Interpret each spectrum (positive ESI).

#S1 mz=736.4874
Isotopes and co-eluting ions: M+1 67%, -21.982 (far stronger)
120.965|31 148.836|4 148.846|6 164.007|80[C2H8NNaO4P+] 437.203|6[C21H35NaO6P+] 573.484|39 595.466|100[C37H64NaO4+] 613.475|5 693.443|27[C37H67NaO8P+] 736.484|17[C39H72NNaO8P+ precursor]
ID: Likely formula C39H72NO8P ([M+Na]+, ion C39H72NNaO8P+). Likely class: Glycerophospholipids. Confidence 0.98. Retention time: 10.5 min. Collision energy 27.

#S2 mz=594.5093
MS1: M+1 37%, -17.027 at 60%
81.070|15[C6H9+] 83.085|9[C6H11+] 91.054|6[C7H7+] 93.069|10[C7H9+] 95.085|20[C7H11+] 97.101|17[C7H13+] 99.080|21[C6H11O+] 105.069|8[C8H9+] 107.085|12[C8H11+] 109.101|8[C8H13+] 113.096|5[C7H13O+] 119.085|9[C9H11+] 121.101|11[C9H13+] 125.095|30[C8H13O+] 133.100|17[C10H13+] 135.116|17[C10H15+] 139.111|11[C9H15O+] 147.116|9[C11H15+] 149.132|12[C11H17+] 151.111|24[C10H15O+] 153.090|5[C9H13O2+] 159.116|7[C12H15+] 161.132|33[C12H17+] 163.111|12[C11H15O+] 171.101|18[C9H15O3+] 175.147|5[C13H19+] 177.126|7[C12H17O+] 179.142|21[C12H19O+] 189.111|37[C9H17O4+] 195.137|17[C12H19O2+] 241.194|10[C18H25+] 259.204|14[C18H27O+] 265.251|12[C18H33O+] 277.214|100[C18H29O2+] 279.230|5[C18H31O2+] 295.225|24[C18H31O3+]
ID: Likely formula C36H64O5 ([M+NH4]+, ion C36H68NO5+). Confidence 0.91. Retention time: 10.5 min. Collision energy 27.

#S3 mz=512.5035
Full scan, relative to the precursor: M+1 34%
228.231|4[C14H30NO+] 255.230|1[C16H31O2+] 256.262|25[C16H34NO+] 283.261|20[C18H35O2+] 284.293|1[C18H38NO+] 311.292|3[C20H39O2+] 512.500|100[C32H66NO3+ precursor]
ID: Ion formula C32H66NO3+; adduct and structure open. Confidence 0.99. Retention time: 10.4 min. Collision energy 27.

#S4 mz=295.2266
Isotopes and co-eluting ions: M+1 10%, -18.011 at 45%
79.054|17[C6H7+] 81.069|66[C6H9+] 83.085|24[C6H11+] 91.054|29[C7H7+] 93.069|67[C7H9+] 95.049|16[C6H7O+] 95.085|57[C7H11+] 97.064|14[C6H9O+] 97.101|43[C7H13+] 99.080|68[C6H11O+] 105.069|33[C8H9+] 107.085|43[C8H11+] 109.101|37[C8H13+] 111.080|15[C7H11O+] 117.069|16[C9H9+] 119.085|32[C9H11+] 121.101|44[C9H13+] 123.116|15[C9H15+] 125.095|28[C8H13O+] 131.085|12[C10H11+] 133.100|37[C10H13+] 135.116|43[C10H15+] 137.095|17[C9H13O+] 145.100|13[C11H13+] 147.116|32[C11H15+] 149.131|22[C11H17+] 151.111|100[C10H15O+] 161.131|47[C12H17+] 163.111|45[C11H15O+] 175.147|15[C13H19+] 179.142|33[C12H19O+] 185.131|12 241.193|13[C18H25+] 259.203|15[C18H27O+] 277.214|69[C18H29O2+] 295.225|24[C18H31O3+ precursor]
ID: Ion formula C18H31O3+; adduct and structure open. Confidence 1.00. Retention time: 10.4 min. Collision energy 27.

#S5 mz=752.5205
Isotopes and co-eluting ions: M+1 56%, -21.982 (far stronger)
86.096|15[C5H12N+] 146.981|59[C2H5NaO4P+] 184.072|4 547.469|26 563.500|8 569.450|100 693.442|34[C37H67NaO8P+] 752.515|26[C40H76NNaO8P+ precursor]
ID: Likely formula C40H76NO8P ([M+Na]+, ion C40H76NNaO8P+). Likely class: Glycerophospholipids. Confidence 0.98. Retention time: 10.4 min. Collision energy 27.

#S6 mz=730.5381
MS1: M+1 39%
184.072|100[C5H15NO4P+]
ID: Ion formula C40H77NO8P+; adduct and structure open. Likely class: Glycerophospholipids. Confidence 1.00. Retention time: 10.5 min. Collision energy 27.

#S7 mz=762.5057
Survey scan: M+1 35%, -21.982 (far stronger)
120.965|32 164.007|73[C2H8NNaO4P+] 439.219|6 599.500|36 621.482|100[C39H66NaO4+] 639.492|5 719.458|23[C39H69NaO8P+] 762.500|16[C41H74NNaO8P+ precursor]
ID: Likely formula C41H74NO8P ([M+Na]+, ion C41H74NNaO8P+). Likely class: Glycerophospholipids. Confidence 0.94. Retention time: 10.5 min. Collision energy 27.

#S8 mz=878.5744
601.515|100[C39H69O4+]
ID: Lipid: PI 36:3 (C45H81O13P, [M+NH4]+). Retention time: 10.5 min. Collision energy 27.

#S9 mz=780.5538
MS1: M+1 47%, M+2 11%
184.072|100[C5H15NO4P+]
ID: Likely formula C44H78NO8P ([M+H]+, ion C44H79NO8P+). Likely class: Glycerophospholipids. Confidence 1.00. Retention time: 10.4 min. Collision energy 27.

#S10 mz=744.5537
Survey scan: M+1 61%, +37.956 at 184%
184.072|100[C5H15NO4P+] 603.512|7
ID: Ion formula C41H79NO8P+; adduct and structure open. Likely class: Glycerophospholipids. Confidence 1.00. Retention time: 10.5 min. Collision energy 27.

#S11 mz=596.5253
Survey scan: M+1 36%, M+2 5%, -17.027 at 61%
81.069|11[C6H9+] 83.085|4[C6H11+] 95.085|16[C7H11+] 97.101|6[C7H13+] 109.101|11[C8H13+] 121.100|5[C9H13+] 123.116|7[C9H15+] 125.095|5[C8H13O+] 135.116|5[C10H15+] 137.132|7[C10H17+] 149.132|4[C11H17+] 151.147|4[C11H19+] 155.106|5[C9H15O2+] 161.131|6[C12H17+] 179.142|4[C12H19O+] 189.111|6[C9H17O4+] 209.152|4[C13H21O2+] 243.209|7[C18H27+] 261.220|16[C18H29O+] 277.214|5[C18H29O2+] 278.218|4 279.230|100[C18H31O2+] 297.241|9[C18H33O3+] 561.484|14[C36H65O4+]
ID: Likely formula C36H66O5 ([M+NH4]+, ion C36H70NO5+). Likely class: Fatty Acyls. Confidence 0.94. Retention time: 10.4 min. Collision energy 27.
Ranked candidates for C36H66O5 [M+NH4]+: 8% CCCCCCC(O)CC=CCCCCCCCC(=O)OC(CC=CCCCCCCCC(=O)O)CCCCCC; 3% CCCCCCC(O)CC=CCCCCCCCC(=O)OC(=O)CCCCCCCC=CCC(O)CCCCCC; 89% something else

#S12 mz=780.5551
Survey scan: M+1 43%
184.072|100[C5H15NO4P+]
ID: Likely formula C44H78NO8P ([M+H]+, ion C44H79NO8P+). Likely class: Glycerophospholipids. Confidence 1.00. Retention time: 10.5 min. Collision energy 27.

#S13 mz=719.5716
184.072|100[C5H15NO4P+]
ID: Ion formula C39H80N2O7P+; adduct and structure open. This ion alone may not settle the call. Confidence 0.98. Retention time: 10.4 min. Collision energy 27.

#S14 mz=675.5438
184.072|100[C5H15NO4P+]
ID: Lipid: SM 32:1;O2 (C37H75N2O6P, [M+H]+). Retention time: 10.4 min. Collision energy 27.

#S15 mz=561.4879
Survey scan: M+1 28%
81.069|78[C6H9+] 83.085|13[C6H11+] 93.069|13[C7H9+] 95.085|100[C7H11+] 97.101|11[C7H13+] 107.085|13[C8H11+] 109.101|54[C8H13+] 119.084|7[C9H11+] 121.100|26[C9H13+] 123.116|36[C9H15+] 131.085|8[C10H11+] 133.100|9[C10H13+] 135.116|24[C10H15+] 137.132|31[C10H17+] 145.100|6[C11H13+] 147.116|8[C11H15+] 149.095|6[C10H13O+] 149.131|18[C11H17+] 151.147|16[C11H19+] 159.116|15[C12H15+] 161.131|8[C12H17+] 163.111|8[C11H15O+] 163.147|9[C12H19+] 165.163|6[C12H21+] 173.131|24[C13H17+] 177.126|12[C12H17O+] 181.121|7[C11H17O2+] 187.146|7[C14H19+] 195.137|11[C12H19O2+] 209.152|14[C13H21O2+] 223.168|9[C14H23O2+] 243.209|10[C18H27+] 261.219|16[C18H29O+] 265.251|11[C18H33O+] 279.230|73[C18H31O2+] 561.483|37[C36H65O4+ precursor]
ID: Ion formula C36H65O4+; adduct and structure open. Confidence 1.00. Retention time: 10.4 min. Collision energy 27.

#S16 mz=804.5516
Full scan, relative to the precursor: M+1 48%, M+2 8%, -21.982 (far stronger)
86.096|13[C5H12N+] 146.981|51[C2H5NaO4P+] 465.235|5 599.500|20 621.481|100 745.473|27[C41H71NaO8P+] 804.546|17[C44H80NNaO8P+ precursor]
ID: Likely formula C44H80NO8P ([M+Na]+, ion C44H80NNaO8P+). Confidence 0.94. Retention time: 10.4 min. Collision energy 27.

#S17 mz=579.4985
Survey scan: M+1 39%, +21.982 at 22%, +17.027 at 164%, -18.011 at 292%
81.069|21[C6H9+] 83.085|5[C6H11+] 93.069|5[C7H9+] 95.085|31[C7H11+] 97.101|8[C7H13+] 107.085|6[C8H11+] 109.101|20[C8H13+] 121.100|7[C9H13+] 123.116|12[C9H15+] 125.095|7[C8H13O+] 135.116|9[C10H15+] 137.132|12[C10H17+] 147.116|6[C11H15+] 149.131|6[C11H17+] 151.111|4[C10H15O+] 151.147|4[C11H19+] 155.106|5[C9H15O2+] 161.131|7[C12H17+] 163.147|5[C12H19+] 173.116|4[C9H17O3+] 173.131|7[C13H17+] 179.142|5[C12H19O+] 189.111|6[C9H17O4+] 195.137|5[C12H19O2+] 209.152|5[C13H21O2+] 223.168|4[C14H23O2+] 243.209|8[C18H27+] 261.219|20[C18H29O+] 279.230|100[C18H31O2+] 561.484|9[C36H65O4+]
ID: Likely formula C36H66O5 ([M+H]+, ion C36H67O5+). Likely class: Fatty Acyls. Confidence 0.94. Retention time: 10.4 min. Collision energy 27.
Ranked candidates for C36H66O5 [M+H]+: 14% CCCCCCC(O)CC=CCCCCCCCC(=O)OC(CC=CCCCCCCCC(=O)O)CCCCCC; 7% CCCCCCC(CCCCCCCCCCC(=O)O)OC(=O)CCCCCCCC=CCC1OC1CCCCC (in silico); 5% CCCCCC=CCC(CCCCCCCCC(=O)O)OC(CC=CCCCCC)CCCCCCCCC(=O)O; 3% CCCCCC=CCCC(CCCCCCCC(=O)O)OC(CCC=CCCCCC)CCCCCCCC(=O)O; 71% something else

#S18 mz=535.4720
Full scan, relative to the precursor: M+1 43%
81.069|65[C6H9+] 83.085|11[C6H11+] 93.069|9[C7H9+] 95.085|100[C7H11+] 97.101|9[C7H13+] 107.085|7[C8H11+] 109.101|52[C8H13+] 119.085|7[C9H11+] 121.101|16[C9H13+] 123.116|35[C9H15+] 131.085|6[C10H11+] 133.101|10[C10H13+] 135.116|19[C10H15+] 137.132|26[C10H17+] 145.101|7[C11H13+] 147.116|11[C11H15+] 149.095|6[C10H13O+] 149.132|13[C11H17+] 151.147|15[C11H19+] 159.116|9[C12H15+] 161.132|9[C12H17+] 163.111|8[C11H15O+] 163.147|8[C12H19+] 173.131|19[C13H17+] 177.127|8[C12H17O+] 181.121|6[C11H17O2+] 187.147|7[C14H19+] 191.142|9[C13H19O+] 195.137|10[C12H19O2+] 209.153|11[C13H21O2+] 223.168|8[C14H23O2+] 239.236|5[C16H31O+] 243.210|9[C18H27+] 261.220|11[C18H29O+] 279.230|65[C18H31O2+] 535.468|28[C34H63O4+ precursor]
ID: Ion formula C34H63O4+; adduct and structure open. Confidence 0.92. Retention time: 10.4 min. Collision energy 27.

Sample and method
Sample origin: Helicoverpa armigera
Acquired on: Thermo Fusion Tribrid Orbitrap
Study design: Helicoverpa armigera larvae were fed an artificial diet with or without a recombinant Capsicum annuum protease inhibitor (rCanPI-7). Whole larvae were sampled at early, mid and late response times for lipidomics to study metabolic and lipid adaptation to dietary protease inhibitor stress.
Sample: treatment: artificial diet with rCanPI-7 protease inhibitor; time: early response (0.5-6 h); method: positive mode; material: whole larvae; medium: artificial diet
Study: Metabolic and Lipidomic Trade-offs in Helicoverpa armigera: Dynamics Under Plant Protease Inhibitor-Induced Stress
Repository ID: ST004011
